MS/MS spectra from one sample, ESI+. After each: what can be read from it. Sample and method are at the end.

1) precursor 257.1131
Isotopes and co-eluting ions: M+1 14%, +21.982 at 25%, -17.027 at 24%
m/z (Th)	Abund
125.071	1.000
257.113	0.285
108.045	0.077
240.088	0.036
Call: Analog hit: 5-Methyluridine | Cc1cn(C2OC(CO)C(O)C2O)c(=O)[nH]c1=O | [M+H]+ | delta -1.9793 | +CH2 -O. 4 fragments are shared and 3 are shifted. So [M+H]+ of C11H16N2O5. Treat the relationship as a lead only. tR 3.1 min. Energy setting: 32.
Peaks:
108.045 C6H6NO+
125.071 C6H9N2O+
257.113 precursor

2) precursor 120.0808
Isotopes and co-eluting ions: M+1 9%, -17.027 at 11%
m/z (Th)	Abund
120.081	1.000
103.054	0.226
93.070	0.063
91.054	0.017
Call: Composition C8H10N+; not identified further. May be an in-source fragment. tR 3.4 min. Energy setting: 32.
Peaks:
91.054 C7H7+ loss of CH3N
93.070 C7H9+ loss of HCN
103.054 C8H7+ loss of NH3
120.081 precursor

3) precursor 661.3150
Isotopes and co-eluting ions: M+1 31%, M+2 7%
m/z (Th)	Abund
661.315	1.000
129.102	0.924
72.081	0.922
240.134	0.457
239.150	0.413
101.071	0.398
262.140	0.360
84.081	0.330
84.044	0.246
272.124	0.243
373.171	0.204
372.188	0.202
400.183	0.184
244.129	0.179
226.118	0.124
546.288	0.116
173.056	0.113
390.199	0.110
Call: C26H45N8O12+; most likely C26H44N8O12 as [M+H]+. No structure assigned. Likely class: Carboxylic acids and derivatives. tR 2.9 min. Energy setting: 32.
Peaks:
72.081 C4H10N+
84.044 C4H6NO+
84.081 C5H10N+
101.071 C4H9N2O+
129.102 C6H13N2O+
173.056 C6H9N2O4+
226.118 C10H16N3O3+
239.150 C11H19N4O2+
240.134 C11H18N3O3+
244.129 C10H18N3O4+
262.140 C10H20N3O5+
272.124 C11H18N3O5+
390.199 C15H28N5O7+
546.288 C22H40N7O9+
661.315 precursor
Ranked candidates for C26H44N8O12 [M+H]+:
0.11 CC(C)C(NC(=O)CNC(=O)C(N)CC(=O)O)C(=O)NC(CCC(N)=O)C(=O)NC(CCCCN)C(=O)NC(CC(=O)O)C(=O)O (in silico)
0.89 other

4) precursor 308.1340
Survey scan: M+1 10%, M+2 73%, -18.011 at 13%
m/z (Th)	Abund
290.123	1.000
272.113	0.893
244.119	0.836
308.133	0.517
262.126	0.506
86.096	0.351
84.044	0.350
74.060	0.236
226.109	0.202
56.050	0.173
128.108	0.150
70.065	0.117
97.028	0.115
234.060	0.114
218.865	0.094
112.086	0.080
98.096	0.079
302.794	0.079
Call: C12H22NO8+; most likely C12H21NO8 as [M+H]+. No structure assigned. Likely class: Carboxylic acids and derivatives. tR 3.2 min. Energy setting: 32.
Peaks:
56.050 C3H6N+
70.065 C4H8N+
74.060 C3H8NO+
84.044 C4H6NO+
86.096 C5H12N+
97.028 C5H5O2+
98.096 C6H12N+
128.108 C7H14NO+
244.119 C11H18NO5+ loss of CH2O2 + H2O
272.113 C12H18NO6+ loss of 2 H2O
290.123 C12H20NO7+ loss of H2O
308.133 precursor
Ranked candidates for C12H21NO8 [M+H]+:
0.10 CC(C)CC(NC(=O)C1OC(O)C(O)C(O)C1O)C(=O)O (in silico)
0.90 other

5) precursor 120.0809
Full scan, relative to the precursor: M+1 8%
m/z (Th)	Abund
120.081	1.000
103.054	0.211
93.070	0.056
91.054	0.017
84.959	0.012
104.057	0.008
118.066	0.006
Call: Composition C8H10N+; not identified further. tR 3.2 min. Energy setting: 32.
Peaks:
91.054 C7H7+ loss of CH3N
93.070 C7H9+ loss of HCN
103.054 C8H7+ loss of NH3
120.081 precursor

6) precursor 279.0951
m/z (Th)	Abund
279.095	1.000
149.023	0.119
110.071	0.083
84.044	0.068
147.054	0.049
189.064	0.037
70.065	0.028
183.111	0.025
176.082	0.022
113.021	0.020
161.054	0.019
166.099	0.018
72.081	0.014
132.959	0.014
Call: C11H16N2NaO5+; most likely C11H16N2O5 as [M+Na]+. No structure assigned. tR 2.9 min. Energy setting: 32.
Peaks:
70.065 C4H8N+
72.081 C4H10N+
84.044 C4H6NO+
113.021 C3H6NaO3+
147.054 C6H8N2NaO+
149.023 C8H5O3+
161.054 C3H10N2NaO4+
166.099 C10H14O2+•
189.064 C8H10N2NaO2+ loss of C3H6O3
279.095 precursor
Ranked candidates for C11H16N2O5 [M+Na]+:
0.34 1-(beta-Ribofuranosyl)-1,4-dihydronicotinamide, NC(=O)C1=CN(C2OC(CO)C(O)C2O)C=CC1
0.16 O=C(NC1OC(CO)C(O)C1O)C1C=NC=CC1
0.12 NC(=O)C1(C2OC(CO)C(O)C2O)C=CC=CN1
0.38 other

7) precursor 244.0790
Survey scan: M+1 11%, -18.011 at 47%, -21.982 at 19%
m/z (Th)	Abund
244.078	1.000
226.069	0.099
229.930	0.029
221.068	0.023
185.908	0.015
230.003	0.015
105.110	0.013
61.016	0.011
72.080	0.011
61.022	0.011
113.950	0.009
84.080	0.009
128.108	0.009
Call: C8H15NNaO6+; most likely C8H15NO6 as [M+Na]+. No structure assigned. Likely class: Organooxygen compounds. tR 3.1 min. Energy setting: 32.
Peaks:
72.080 C4H10N+
84.080 C5H10N+
226.069 C8H13NNaO5+ loss of H2O
244.078 precursor
Ranked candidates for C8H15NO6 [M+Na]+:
0.30 N-Acetyl-D-Mannosamine, CC(=O)NC(C=O)C(O)C(O)C(O)CO
0.08 N-acetylglucosamine, CC(=O)NC1C(O)OC(CO)C(O)C1O
0.62 other

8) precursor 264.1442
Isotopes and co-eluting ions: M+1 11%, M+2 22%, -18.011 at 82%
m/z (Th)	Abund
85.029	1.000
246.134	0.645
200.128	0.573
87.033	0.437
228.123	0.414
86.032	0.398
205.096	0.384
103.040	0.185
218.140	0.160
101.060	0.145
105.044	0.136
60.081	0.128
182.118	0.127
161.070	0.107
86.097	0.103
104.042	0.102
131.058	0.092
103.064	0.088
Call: CAR 4:0;O2, C11H21NO6, [M+H]+; acylcarnitine by its class-specific fragments. tR 2.9 min. Energy setting: 32.
Peaks:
60.081 C3H10N+
85.029 C4H5O2+
86.097 C5H12N+
101.060 C5H9O2+
103.040 C4H7O3+
182.118 C10H16NO2+ loss of CH6O4
200.128 C10H18NO3+ loss of CH2O2 + H2O
218.140 C10H20NO4+ loss of CH2O2
228.123 C11H18NO4+ loss of 2 H2O
246.134 C11H20NO5+ loss of H2O

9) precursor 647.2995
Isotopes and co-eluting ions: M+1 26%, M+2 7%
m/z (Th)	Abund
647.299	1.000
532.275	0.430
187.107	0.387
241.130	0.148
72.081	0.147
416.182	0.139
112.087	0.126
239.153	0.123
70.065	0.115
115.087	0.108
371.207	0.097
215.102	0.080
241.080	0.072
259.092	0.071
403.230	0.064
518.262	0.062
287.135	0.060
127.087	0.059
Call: C25H43N8O12+; most likely C25H42N8O12 as [M+H]+. No structure assigned. Likely class: Polypeptides. tR 3.1 min. Energy setting: 32.
Peaks:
70.065 C4H8N+
72.081 C4H10N+
112.087 C5H10N3+
115.087 C5H11N2O+
127.087 C6H11N2O+
187.107 C8H15N2O3+
239.153 C13H21NO3+•
241.130 C10H17N4O3+
259.092 C10H15N2O6+
647.299 precursor
Ranked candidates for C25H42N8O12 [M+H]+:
0.20 CC(C)C(NC(=O)C(N)CC(=O)O)C(=O)NC(CCCNC(=N)N)C(=O)NC(CCC(=O)O)C(=O)NC(CCC(=O)O)C(=O)O (in silico)
0.80 other

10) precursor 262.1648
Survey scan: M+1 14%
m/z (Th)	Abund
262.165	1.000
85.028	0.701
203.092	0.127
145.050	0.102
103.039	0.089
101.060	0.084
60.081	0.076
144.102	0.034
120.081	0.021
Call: Level 3: CAR 5:0;O | C12H23NO5 | [M+H]+. tR 3.3 min. Energy setting: 32.
Peaks:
60.081 C3H10N+
85.028 C4H5O2+
101.060 C5H9O2+
103.039 C4H7O3+
144.102 C7H14NO2+
145.050 C6H9O4+
203.092 C9H15O5+ loss of C3H9N
262.165 precursor

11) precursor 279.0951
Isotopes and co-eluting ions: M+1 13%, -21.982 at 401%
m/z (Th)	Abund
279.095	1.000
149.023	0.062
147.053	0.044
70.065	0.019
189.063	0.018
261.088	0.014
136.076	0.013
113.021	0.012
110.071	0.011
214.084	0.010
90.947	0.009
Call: Composition C11H16N2NaO5+; not identified further. tR 3.1 min. Energy setting: 32.
Peaks:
70.065 C4H8N+
113.021 C3H6NaO3+
136.076 C8H10NO+
147.053 C6H8N2NaO+
149.023 C8H5O3+
189.063 C8H10N2NaO2+ loss of C3H6O3
279.095 precursor
Ranked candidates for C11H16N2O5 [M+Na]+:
0.41 1-(beta-Ribofuranosyl)-1,4-dihydronicotinamide, NC(=O)C1=CN(C2OC(CO)C(O)C2O)C=CC1
0.11 O=C(NC1OC(CO)C(O)C1O)C1C=CC=NC1
0.08 C=C1NC(=O)C(C)=CN1C1OC(CO)C(O)C1O
0.03 C=C1NC(=O)N(C)C=C1C1OC(CO)C(O)C1O
0.37 other

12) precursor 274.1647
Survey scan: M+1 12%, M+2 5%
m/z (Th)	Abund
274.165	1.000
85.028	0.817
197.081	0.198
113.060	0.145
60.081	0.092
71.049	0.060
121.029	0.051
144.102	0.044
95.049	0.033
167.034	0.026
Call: Lipid: CAR 6:1;O (C13H23NO5, [M+H]+). tR 3.2 min. Energy setting: 32.
Peaks:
60.081 C3H10N+
71.049 C4H7O+
85.028 C4H5O2+
113.060 C6H9O2+
121.029 C7H5O2+
144.102 C7H14NO2+
197.081 C10H13O4+ loss of C3H11NO
274.165 precursor

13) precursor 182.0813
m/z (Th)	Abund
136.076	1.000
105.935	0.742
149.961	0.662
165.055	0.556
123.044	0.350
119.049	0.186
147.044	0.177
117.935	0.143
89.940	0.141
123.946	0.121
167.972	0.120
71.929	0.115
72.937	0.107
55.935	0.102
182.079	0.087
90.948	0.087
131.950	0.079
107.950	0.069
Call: Tyrosine, NC(Cc1ccc(O)cc1)C(=O)O; C9H11NO3, [M+H]+. No standard was run. Likely class: Carboxylic acids and derivatives. tR 2.9 min. Energy setting: 32.
Peaks:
119.049 C8H7O+ loss of CH5NO2
123.044 C7H7O2+ loss of C2H5NO
136.076 C8H10NO+ tyrosine immonium
147.044 C9H7O2+ loss of H2O + NH3
165.055 C9H9O3+ loss of NH3
Ranked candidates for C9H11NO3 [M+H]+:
0.99 Tyrosine, NC(Cc1ccc(O)cc1)C(=O)O
0.01 other

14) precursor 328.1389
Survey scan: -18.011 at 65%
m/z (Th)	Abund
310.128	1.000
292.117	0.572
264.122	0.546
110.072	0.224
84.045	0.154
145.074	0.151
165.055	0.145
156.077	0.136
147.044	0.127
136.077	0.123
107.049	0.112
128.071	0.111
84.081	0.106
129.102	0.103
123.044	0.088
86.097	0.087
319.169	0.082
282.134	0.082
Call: C15H22NO7+; most likely C15H21NO7 as [M+H]+. No structure assigned. tR 3.2 min. Energy setting: 32.
Peaks:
84.045 C4H6NO+
84.081 C5H10N+
86.097 C5H12N+
107.049 C7H7O+
123.044 C7H7O2+
128.071 C6H10NO2+
147.044 C9H7O2+
165.055 C9H9O3+
264.122 C14H18NO4+ loss of CH2O2 + H2O
282.134 C14H20NO5+ loss of CH2O2
292.117 C15H18NO5+ loss of 2 H2O
310.128 C15H20NO6+ loss of H2O

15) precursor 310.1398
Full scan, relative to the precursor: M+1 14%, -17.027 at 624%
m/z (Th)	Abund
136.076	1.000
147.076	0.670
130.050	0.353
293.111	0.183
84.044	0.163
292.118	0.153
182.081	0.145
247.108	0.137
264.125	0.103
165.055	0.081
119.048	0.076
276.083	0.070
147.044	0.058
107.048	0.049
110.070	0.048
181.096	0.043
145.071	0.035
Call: Composition C14H20N3O5+; not identified further. Likely class: Carboxylic acids and derivatives. tR 3.0 min. Energy setting: 32.
Peaks:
84.044 C4H6NO+
130.050 C5H8NO3+
136.076 C8H10NO+
147.044 C9H7O2+
147.076 C5H11N2O3+
165.055 C9H9O3+
182.081 C9H12NO3+
247.108 C13H15N2O3+ loss of CH5NO2

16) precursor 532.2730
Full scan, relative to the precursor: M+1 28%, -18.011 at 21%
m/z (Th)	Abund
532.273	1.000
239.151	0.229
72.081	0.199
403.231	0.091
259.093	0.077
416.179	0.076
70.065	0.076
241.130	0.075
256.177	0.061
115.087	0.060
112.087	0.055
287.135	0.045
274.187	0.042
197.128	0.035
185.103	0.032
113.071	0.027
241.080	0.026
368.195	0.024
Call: Composition C21H38N7O9+; not identified further. Likely class: Polypeptides. tR 3.1 min. Energy setting: 32.
Peaks:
70.065 C4H8N+
72.081 C4H10N+
112.087 C5H10N3+
113.071 C5H9N2O+
115.087 C5H11N2O+
185.103 C7H13N4O2+
197.128 C10H17N2O2+
239.151 C11H19N4O2+
241.080 C8H11N5O4+•
241.130 C10H17N4O3+
256.177 C11H22N5O2+
259.093 C10H15N2O6+
274.187 C11H24N5O3+
287.135 C11H19N4O5+
403.231 C16H31N6O6+
416.179 C16H26N5O8+
532.273 precursor

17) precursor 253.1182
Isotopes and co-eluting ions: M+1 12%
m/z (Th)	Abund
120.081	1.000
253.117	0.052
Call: Composition C12H17N2O4+; not identified further. tR 3.0 min. Energy setting: 32.
Peaks:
120.081 C8H10N+
253.117 precursor
Ranked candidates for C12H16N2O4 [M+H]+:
0.48 H-Phe-Ser-OH, NC(Cc1ccccc1)C(=O)NC(CO)C(=O)O
0.03 Ser-phe, NC(CO)C(=O)NC(Cc1ccccc1)C(=O)O
0.49 other

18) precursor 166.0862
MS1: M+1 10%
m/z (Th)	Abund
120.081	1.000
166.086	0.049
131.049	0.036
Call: C9H11NO2, seen as [M+H]+. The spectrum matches Phenylalanine, NC(Cc1ccccc1)C(=O)O (MSI level 2). (Organic acids and derivatives / Carboxylic acids and derivatives). tR 3.3 min. Energy setting: 32.
Peaks:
120.081 C8H10N+ loss of CH2O2
131.049 C9H7O+ loss of H2O + NH3
166.086 precursor

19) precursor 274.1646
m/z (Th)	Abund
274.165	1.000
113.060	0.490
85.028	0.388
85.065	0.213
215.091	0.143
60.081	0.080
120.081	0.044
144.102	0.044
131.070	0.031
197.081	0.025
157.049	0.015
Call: Fragments are those of a acylcarnitine. Mass fits CAR 6:1;O, C13H23NO5, as [M+H]+. tR 3.4 min. Energy setting: 32.
Peaks:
60.081 C3H10N+
85.028 C4H5O2+
85.065 C5H9O+
113.060 C6H9O2+
120.081 C8H10N+
131.070 C6H11O3+
144.102 C7H14NO2+
197.081 C10H13O4+ loss of C3H11NO
215.091 C10H15O5+ loss of C3H9N
274.165 precursor

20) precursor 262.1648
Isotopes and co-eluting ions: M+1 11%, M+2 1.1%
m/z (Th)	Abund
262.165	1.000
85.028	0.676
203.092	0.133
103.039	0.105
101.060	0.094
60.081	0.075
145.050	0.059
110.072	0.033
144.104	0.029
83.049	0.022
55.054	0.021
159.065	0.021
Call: CAR 5:0;O, C12H23NO5, [M+H]+; acylcarnitine by its class-specific fragments. tR 2.9 min. Energy setting: 32.
Peaks:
60.081 C3H10N+
85.028 C4H5O2+
101.060 C5H9O2+
103.039 C4H7O3+
145.050 C6H9O4+
203.092 C9H15O5+ loss of C3H9N
262.165 precursor

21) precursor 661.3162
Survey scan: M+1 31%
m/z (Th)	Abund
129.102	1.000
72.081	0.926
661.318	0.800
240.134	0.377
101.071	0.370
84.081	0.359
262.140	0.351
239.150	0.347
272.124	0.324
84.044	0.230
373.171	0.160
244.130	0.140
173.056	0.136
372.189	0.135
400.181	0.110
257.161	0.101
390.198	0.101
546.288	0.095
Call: C26H45N8O12+; most likely C26H44N8O12 as [M+H]+. No structure assigned. Likely class: Carboxylic acids and derivatives. tR 3.0 min. Energy setting: 32.
Peaks:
72.081 C4H10N+
84.044 C4H6NO+
84.081 C5H10N+
101.071 C4H9N2O+
129.102 C6H13N2O+
173.056 C6H9N2O4+
239.150 C11H19N4O2+
240.134 C11H18N3O3+
257.161 C11H21N4O3+
262.140 C10H20N3O5+
272.124 C11H18N3O5+
372.189 C15H26N5O6+
546.288 C22H40N7O9+
661.318 precursor
Ranked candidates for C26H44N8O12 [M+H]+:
0.11 CC(C)C(NC(=O)CNC(=O)C(N)CC(=O)O)C(=O)NC(CCC(N)=O)C(=O)NC(CCCCN)C(=O)NC(CC(=O)O)C(=O)O (in silico)
0.89 other

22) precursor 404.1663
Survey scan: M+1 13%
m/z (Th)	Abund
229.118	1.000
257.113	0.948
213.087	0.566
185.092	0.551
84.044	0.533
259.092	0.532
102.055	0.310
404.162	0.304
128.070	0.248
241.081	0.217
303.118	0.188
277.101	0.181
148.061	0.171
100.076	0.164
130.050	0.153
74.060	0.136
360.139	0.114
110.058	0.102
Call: C16H26N3O9+; most likely C16H25N3O9 as [M+H]+. No structure assigned. tR 3.1 min. Energy setting: 32.
Peaks:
74.060 C3H8NO+
84.044 C4H6NO+
100.076 C5H10NO+
102.055 C4H8NO2+
128.070 C6H10NO2+
130.050 C5H8NO3+
148.061 C5H10NO4+
185.092 C8H13N2O3+
213.087 C9H13N2O4+
229.118 C10H17N2O4+
241.081 C10H13N2O5+
257.113 C11H17N2O5+
259.092 C10H15N2O6+
303.118 C12H19N2O7+
404.162 precursor

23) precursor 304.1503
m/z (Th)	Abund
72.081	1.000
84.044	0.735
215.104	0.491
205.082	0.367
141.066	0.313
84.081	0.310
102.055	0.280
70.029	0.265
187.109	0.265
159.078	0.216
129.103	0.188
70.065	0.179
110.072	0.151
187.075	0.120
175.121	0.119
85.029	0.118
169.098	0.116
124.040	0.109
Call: C12H22N3O6+; most likely C12H21N3O6 as [M+H]+. No structure assigned. tR 2.9 min. Energy setting: 32.
Peaks:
70.029 C3H4NO+
70.065 C4H8N+
72.081 C4H10N+
84.044 C4H6NO+
84.081 C5H10N+
85.029 C4H5O2+
102.055 C4H8NO2+
110.072 C5H8N3+
124.040 C6H6NO2+
129.103 C6H13N2O+
141.066 C6H9N2O2+
169.098 C8H13N2O2+
187.075 C10H9N3O+•
205.082 C7H13N2O5+ loss of C5H9NO
215.104 C9H15N2O4+ loss of C3H7NO2

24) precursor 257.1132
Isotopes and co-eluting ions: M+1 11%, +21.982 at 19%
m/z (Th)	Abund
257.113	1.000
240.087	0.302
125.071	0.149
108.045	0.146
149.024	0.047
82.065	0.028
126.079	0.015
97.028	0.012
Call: Composition C11H17N2O5+; not identified further. tR 2.9 min. Energy setting: 32.
Peaks:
82.065 C5H8N+
97.028 C5H5O2+
108.045 C6H6NO+
125.071 C6H9N2O+
149.024 C8H5O3+
240.087 C11H14NO5+ loss of NH3
257.113 precursor

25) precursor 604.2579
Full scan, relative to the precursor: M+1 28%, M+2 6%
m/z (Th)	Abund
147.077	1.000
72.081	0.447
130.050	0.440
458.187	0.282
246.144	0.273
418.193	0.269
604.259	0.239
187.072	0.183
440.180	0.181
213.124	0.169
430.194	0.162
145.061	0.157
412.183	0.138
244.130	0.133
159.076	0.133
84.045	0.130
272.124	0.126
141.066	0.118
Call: C23H38N7O12+; most likely C23H37N7O12 as [M+H]+. No structure assigned. Likely class: Polypeptides. tR 3.2 min. Energy setting: 32.
Peaks:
72.081 C4H10N+
84.045 C4H6NO+
130.050 C5H8NO3+
141.066 C6H9N2O2+
145.061 C5H9N2O3+
147.077 C5H11N2O3+
159.076 C6H11N2O3+
187.072 C7H11N2O4+
213.124 C10H17N2O3+
246.144 C10H20N3O4+
272.124 C11H18N3O5+
458.187 C18H28N5O9+
604.259 precursor

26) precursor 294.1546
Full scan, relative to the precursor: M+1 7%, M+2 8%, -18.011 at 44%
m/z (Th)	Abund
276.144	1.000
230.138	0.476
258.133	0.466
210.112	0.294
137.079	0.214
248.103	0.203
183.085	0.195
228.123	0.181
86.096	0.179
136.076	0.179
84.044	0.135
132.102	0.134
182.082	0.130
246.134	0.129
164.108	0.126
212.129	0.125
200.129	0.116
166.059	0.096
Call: C12H24NO7+; most likely C12H23NO7 as [M+H]+. No structure assigned. Likely class: Carboxylic acids and derivatives. tR 2.9 min. Energy setting: 32.
Peaks:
84.044 C4H6NO+
86.096 C5H12N+
132.102 C6H14NO2+
136.076 C8H10NO+
182.082 C9H12NO3+
200.129 C10H18NO3+ loss of C2H6O4
210.112 C11H16NO3+ loss of CH8O4
212.129 C11H18NO3+ loss of CH6O4
228.123 C11H18NO4+ loss of CH6O3
230.138 C11H20NO4+ loss of CH2O2 + H2O
246.134 C11H20NO5+ loss of CH4O2
258.133 C12H20NO5+ loss of 2 H2O
276.144 C12H22NO6+ loss of H2O
Ranked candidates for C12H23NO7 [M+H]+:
0.07 CC(C)CC(NCC(=O)C(O)C(O)C(O)CO)C(=O)O
0.04 CC(C)CC(NC(C=O)C(O)C(O)C(O)CO)C(=O)O
0.89 other

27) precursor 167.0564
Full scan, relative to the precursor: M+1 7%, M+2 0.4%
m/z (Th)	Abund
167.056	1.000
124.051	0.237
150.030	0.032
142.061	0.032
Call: C6H7N4O2+; most likely C6H6N4O2 as [M+H]+. No structure assigned. Likely class: Imidazopyrimidines. tR 3.1 min. Energy setting: 32.
Peaks:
124.051 C5H6N3O+ loss of HNCO
150.030 C6H4N3O2+ loss of NH3
167.056 precursor
Ranked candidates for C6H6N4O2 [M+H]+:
0.17 7-methylxanthine, Cn1cnc2nc(O)nc(O)c21
0.05 8-Methylxanthine, Cc1nc2[nH]c(=O)[nH]c(=O)c2[nH]1
0.05 5-amino-3-methylimidazo[4,5-d][1,3]oxazin-7-one, Cn1cnc2c(=O)oc(N)nc21
0.05 9-Methylxanthine, Cn1cnc2c(=O)[nH]c(=O)[nH]c21
0.68 other

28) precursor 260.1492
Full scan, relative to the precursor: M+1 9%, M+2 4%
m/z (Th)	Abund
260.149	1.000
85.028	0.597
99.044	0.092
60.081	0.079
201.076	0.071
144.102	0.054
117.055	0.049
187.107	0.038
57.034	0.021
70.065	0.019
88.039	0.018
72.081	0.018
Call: [M+H]+ of CAR 5:1;O, C12H21NO5 (rule-based lipid annotation). tR 2.9 min. Energy setting: 32.
Peaks:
60.081 C3H10N+
85.028 C4H5O2+
99.044 C5H7O2+
117.055 C5H9O3+
144.102 C7H14NO2+
201.076 C9H13O5+ loss of C3H9N
260.149 precursor

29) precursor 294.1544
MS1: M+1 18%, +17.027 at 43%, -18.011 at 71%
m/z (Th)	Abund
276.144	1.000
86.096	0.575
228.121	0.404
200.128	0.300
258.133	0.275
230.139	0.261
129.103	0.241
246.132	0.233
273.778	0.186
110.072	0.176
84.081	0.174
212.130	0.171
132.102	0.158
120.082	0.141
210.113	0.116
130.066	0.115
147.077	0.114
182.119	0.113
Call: Composition C12H24NO7+; not identified further. tR 3.2 min. Energy setting: 32.
Peaks:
84.081 C5H10N+
86.096 C5H12N+
132.102 C6H14NO2+
182.119 C10H16NO2+
200.128 C10H18NO3+ loss of C2H6O4
210.113 C11H16NO3+ loss of CH8O4
230.139 C11H20NO4+ loss of CH2O2 + H2O
258.133 C12H20NO5+ loss of 2 H2O
276.144 C12H22NO6+ loss of H2O

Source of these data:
Species: Homo sapiens
MS platform: Thermo Q Exactive HF-X Orbitrap
Clinical group: normal semen quality
Birth outcome: Not-live birth
Material: seminal plasma
Sample: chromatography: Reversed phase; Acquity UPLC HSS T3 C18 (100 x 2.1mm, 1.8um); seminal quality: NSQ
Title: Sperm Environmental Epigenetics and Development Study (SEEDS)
